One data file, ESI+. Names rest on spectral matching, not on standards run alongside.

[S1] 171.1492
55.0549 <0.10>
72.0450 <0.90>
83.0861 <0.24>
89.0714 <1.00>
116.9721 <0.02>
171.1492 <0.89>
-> Ion C9H19N2O+, likely [M+H]+ of C9H18N2O; structure open. (p = 0.90). Eluted at 5.2 min.
Candidates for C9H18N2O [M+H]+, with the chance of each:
3-Cyclohexyl-1,1-dimethylurea, CN(C)C(=O)NC1CCCCC1 (0.28)
something else (0.72)
Peak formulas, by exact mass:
55.0549 C4H7+
72.0450 C3H6NO+
83.0861 C6H11+
89.0714 C3H9N2O+
171.1492 precursor

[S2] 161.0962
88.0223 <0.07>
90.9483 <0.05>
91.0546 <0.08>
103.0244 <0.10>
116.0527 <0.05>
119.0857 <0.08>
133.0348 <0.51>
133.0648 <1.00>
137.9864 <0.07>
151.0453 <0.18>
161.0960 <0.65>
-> Ion formula C11H13O+; adduct and structure open. (p = 0.99). Eluted at 5.2 min.
Candidates, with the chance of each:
Ethyl 3-phenylpropionate, CCOC(=O)CCc1ccccc1 as [M+H-H2O]+ (0.32)
3-(4-ethylphenyl)propanoic Acid, CCc1ccc(CCC(=O)O)cc1 as [M+H-H2O]+ (0.04)
1-(4-ethylphenyl)prop-2-en-1-one, C=CC(=O)c1ccc(CC)cc1 as [M+H]+ (0.04)
something else (0.60)
Peak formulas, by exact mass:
91.0546 C7H7+
119.0857 C9H11+
133.0648 C9H9O+
161.0960 precursor

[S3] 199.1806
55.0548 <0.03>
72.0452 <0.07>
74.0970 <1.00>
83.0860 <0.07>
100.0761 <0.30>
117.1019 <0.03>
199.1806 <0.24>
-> Ion C11H23N2O+, likely [M+H]+ of C11H22N2O; structure open. Class: Organic carbonic acids and derivatives. (p = 0.96). Eluted at 5.2 min.
Candidates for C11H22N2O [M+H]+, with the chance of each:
3-cyclohexyl-1,1-diethylurea, CCN(CC)C(=O)NC1CCCCC1 (0.20)
something else (0.80)
Peak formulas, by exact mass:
72.0452 C3H6NO+
74.0970 C4H12N+
83.0860 C6H11+
100.0761 C5H10NO+
199.1806 precursor

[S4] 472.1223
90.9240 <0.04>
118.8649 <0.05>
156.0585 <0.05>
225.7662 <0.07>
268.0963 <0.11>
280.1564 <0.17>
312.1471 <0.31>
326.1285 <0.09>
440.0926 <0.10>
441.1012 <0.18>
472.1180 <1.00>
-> No annotation. Eluted at 5.2 min.

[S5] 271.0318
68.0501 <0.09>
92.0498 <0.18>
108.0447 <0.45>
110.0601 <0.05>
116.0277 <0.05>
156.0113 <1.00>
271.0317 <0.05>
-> [M+H]+, C9H10N4O2S2, Cc1nnc(NS(=O)(=O)c2ccc(N)cc2)s1, sulfamethizole [level 2]. Eluted at 5.3 min.
Peak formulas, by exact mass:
68.0501 C4H6N+
92.0498 C6H6N+
108.0447 C6H6NO+
110.0601 C6H8NO+
116.0277 C3H6N3S+
156.0113 C6H6NO2S+
271.0317 precursor

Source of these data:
Acquired on: Q Exactive HF
Preparation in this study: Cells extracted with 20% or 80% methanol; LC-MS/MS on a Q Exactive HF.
Sample metadata: run type: pooled QC
Dataset: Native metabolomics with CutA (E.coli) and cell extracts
